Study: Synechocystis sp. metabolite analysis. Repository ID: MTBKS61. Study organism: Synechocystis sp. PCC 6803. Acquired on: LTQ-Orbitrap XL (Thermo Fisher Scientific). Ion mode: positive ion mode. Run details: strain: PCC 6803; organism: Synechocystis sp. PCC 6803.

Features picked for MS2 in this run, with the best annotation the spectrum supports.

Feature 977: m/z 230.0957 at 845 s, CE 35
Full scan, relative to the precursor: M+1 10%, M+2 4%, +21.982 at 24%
[186.1060, 999] C8H16N3S+,[138.0220, 21],[127.0325, 130] C5H7N2S+
Assignment: Ion formula C9H16N3O2S+; adduct and structure open.

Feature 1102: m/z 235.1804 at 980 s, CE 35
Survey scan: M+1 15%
[235.1805, 685] precursor,[165.9877, 26],[86.0964, 999] C5H12N+
Assignment: Likely formula C14H22N2O ([M+H]+, ion C14H23N2O+).

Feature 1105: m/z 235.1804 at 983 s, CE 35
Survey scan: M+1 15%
[235.1805, 421] precursor,[165.9878, 22],[86.0964, 999] C5H12N+
Assignment: Likely formula C14H22N2O ([M+H]+, ion C14H23N2O+).

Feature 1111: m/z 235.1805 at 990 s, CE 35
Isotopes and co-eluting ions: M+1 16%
[235.1805, 388] precursor,[165.9878, 22],[86.0964, 999] C5H12N+
Assignment: Likely formula C14H22N2O ([M+H]+, ion C14H23N2O+).

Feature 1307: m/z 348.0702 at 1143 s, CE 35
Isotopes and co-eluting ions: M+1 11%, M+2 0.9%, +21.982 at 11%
[235.1805, 357],[136.0618, 999] C5H6N5+,[119.0353, 57] C5H3N4+
Assignment: Ion formula C10H15N5O7P+; adduct and structure open.
Structure candidates for C10H14N5O7P [M+H]+, most likely first: 2'-Adenylic acid, Nc1ncnc2c1ncn2C1OC(CO)C(O)C1OP(=O)(O)O: 23%; other: 77%

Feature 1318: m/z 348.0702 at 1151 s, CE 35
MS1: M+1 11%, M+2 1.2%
[235.1805, 450],[136.0618, 999] C5H6N5+,[119.0353, 56] C5H3N4+
Assignment: Ion formula C10H15N5O7P+; adduct and structure open.
Structure candidates for C10H14N5O7P [M+H]+, most likely first: 2'-Adenylic acid, Nc1ncnc2c1ncn2C1OC(CO)C(O)C1OP(=O)(O)O: 20%; other: 80%

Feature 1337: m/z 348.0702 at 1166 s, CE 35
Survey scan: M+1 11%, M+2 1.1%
[235.1805, 537],[136.0618, 999] C5H6N5+,[119.0353, 60] C5H3N4+
Assignment: Ion formula C10H15N5O7P+; adduct and structure open.
Structure candidates for C10H14N5O7P [M+H]+, most likely first: 2'-Adenylic acid, Nc1ncnc2c1ncn2C1OC(CO)C(O)C1OP(=O)(O)O: 20%; other: 80%

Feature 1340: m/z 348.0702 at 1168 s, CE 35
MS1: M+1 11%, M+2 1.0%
[235.1805, 524],[136.0618, 999] C5H6N5+,[119.0353, 58] C5H3N4+
Assignment: Ion formula C10H15N5O7P+; adduct and structure open.
Structure candidates for C10H14N5O7P [M+H]+, most likely first: 2'-Adenylic acid, Nc1ncnc2c1ncn2C1OC(CO)C(O)C1OP(=O)(O)O: 25%; other: 75%

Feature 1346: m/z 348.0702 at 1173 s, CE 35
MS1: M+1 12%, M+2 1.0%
[235.1805, 491],[136.0618, 999] C5H6N5+,[119.0353, 56] C5H3N4+
Assignment: Ion formula C10H15N5O7P+; adduct and structure open.
Structure candidates for C10H14N5O7P [M+H]+, most likely first: 2'-Adenylic acid, Nc1ncnc2c1ncn2C1OC(CO)C(O)C1OP(=O)(O)O: 26%; other: 74%

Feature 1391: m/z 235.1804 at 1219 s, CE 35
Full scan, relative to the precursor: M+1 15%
[235.1805, 400] precursor,[86.0964, 999] C5H12N+
Assignment: Likely formula C14H22N2O ([M+H]+, ion C14H23N2O+).

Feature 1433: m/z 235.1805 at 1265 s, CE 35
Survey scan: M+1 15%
[235.1805, 399] precursor,[86.0964, 999] C5H12N+
Assignment: Likely formula C14H22N2O ([M+H]+, ion C14H23N2O+).

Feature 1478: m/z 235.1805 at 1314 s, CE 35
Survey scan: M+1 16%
[235.1805, 539] precursor,[86.0964, 999] C5H12N+
Assignment: Likely formula C14H22N2O ([M+H]+, ion C14H23N2O+).

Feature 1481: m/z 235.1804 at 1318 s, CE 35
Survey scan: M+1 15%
[235.1805, 453] precursor,[86.0964, 999] C5H12N+
Assignment: Likely formula C14H22N2O ([M+H]+, ion C14H23N2O+).

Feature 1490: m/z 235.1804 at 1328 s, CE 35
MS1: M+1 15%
[235.1805, 519] precursor,[86.0964, 999] C5H12N+
Assignment: Likely formula C14H22N2O ([M+H]+, ion C14H23N2O+).

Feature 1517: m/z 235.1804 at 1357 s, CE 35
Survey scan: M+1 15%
[235.1805, 580] precursor,[86.0964, 999] C5H12N+
Assignment: Likely formula C14H22N2O ([M+H]+, ion C14H23N2O+).

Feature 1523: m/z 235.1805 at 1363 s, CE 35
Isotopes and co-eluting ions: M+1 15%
[235.1805, 674] precursor,[86.0964, 999] C5H12N+
Assignment: Likely formula C14H22N2O ([M+H]+, ion C14H23N2O+).

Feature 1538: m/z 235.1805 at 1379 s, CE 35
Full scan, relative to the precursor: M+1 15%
[235.1805, 552] precursor,[86.0964, 999] C5H12N+
Assignment: Likely formula C14H22N2O ([M+H]+, ion C14H23N2O+).

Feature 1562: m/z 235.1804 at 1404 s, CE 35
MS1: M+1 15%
[235.1805, 634] precursor,[86.0964, 999] C5H12N+
Assignment: Likely formula C14H22N2O ([M+H]+, ion C14H23N2O+).

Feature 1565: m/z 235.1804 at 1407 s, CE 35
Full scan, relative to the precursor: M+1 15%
[235.1805, 541] precursor,[86.0964, 999] C5H12N+
Assignment: Likely formula C14H22N2O ([M+H]+, ion C14H23N2O+).

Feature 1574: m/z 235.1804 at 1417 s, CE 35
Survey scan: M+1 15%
[235.1805, 453] precursor,[86.0964, 999] C5H12N+
Assignment: Likely formula C14H22N2O ([M+H]+, ion C14H23N2O+).

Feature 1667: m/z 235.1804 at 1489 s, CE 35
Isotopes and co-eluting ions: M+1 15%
[235.1805, 474] precursor,[86.0964, 999] C5H12N+
Assignment: Likely formula C14H22N2O ([M+H]+, ion C14H23N2O+).

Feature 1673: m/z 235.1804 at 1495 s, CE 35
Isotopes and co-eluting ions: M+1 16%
[235.1805, 381] precursor,[86.0964, 999] C5H12N+
Assignment: Likely formula C14H22N2O ([M+H]+, ion C14H23N2O+).

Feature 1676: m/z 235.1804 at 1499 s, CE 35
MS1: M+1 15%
[235.1805, 379] precursor,[86.0964, 999] C5H12N+
Assignment: Likely formula C14H22N2O ([M+H]+, ion C14H23N2O+).

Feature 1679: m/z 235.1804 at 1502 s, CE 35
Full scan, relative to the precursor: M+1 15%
[235.1805, 440] precursor,[86.0964, 999] C5H12N+
Assignment: Likely formula C14H22N2O ([M+H]+, ion C14H23N2O+).

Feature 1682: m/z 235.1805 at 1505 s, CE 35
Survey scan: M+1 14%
[235.1805, 449] precursor,[86.0964, 999] C5H12N+
Assignment: Likely formula C14H22N2O ([M+H]+, ion C14H23N2O+).

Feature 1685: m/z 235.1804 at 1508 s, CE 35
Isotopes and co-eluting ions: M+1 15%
[235.1805, 519] precursor,[86.0964, 999] C5H12N+
Assignment: Likely formula C14H22N2O ([M+H]+, ion C14H23N2O+).

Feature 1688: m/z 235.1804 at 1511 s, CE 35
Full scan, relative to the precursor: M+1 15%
[235.1805, 426] precursor,[86.0964, 999] C5H12N+
Assignment: Likely formula C14H22N2O ([M+H]+, ion C14H23N2O+).

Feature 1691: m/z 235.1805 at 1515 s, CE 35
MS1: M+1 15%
[235.1805, 552] precursor,[86.0964, 999] C5H12N+
Assignment: Likely formula C14H22N2O ([M+H]+, ion C14H23N2O+).

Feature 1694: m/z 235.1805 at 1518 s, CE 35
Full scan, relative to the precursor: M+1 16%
[235.1805, 421] precursor,[86.0964, 999] C5H12N+
Assignment: Likely formula C14H22N2O ([M+H]+, ion C14H23N2O+).

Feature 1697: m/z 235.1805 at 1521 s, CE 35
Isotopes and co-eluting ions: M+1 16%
[235.1805, 380] precursor,[86.0964, 999] C5H12N+
Assignment: Likely formula C14H22N2O ([M+H]+, ion C14H23N2O+).
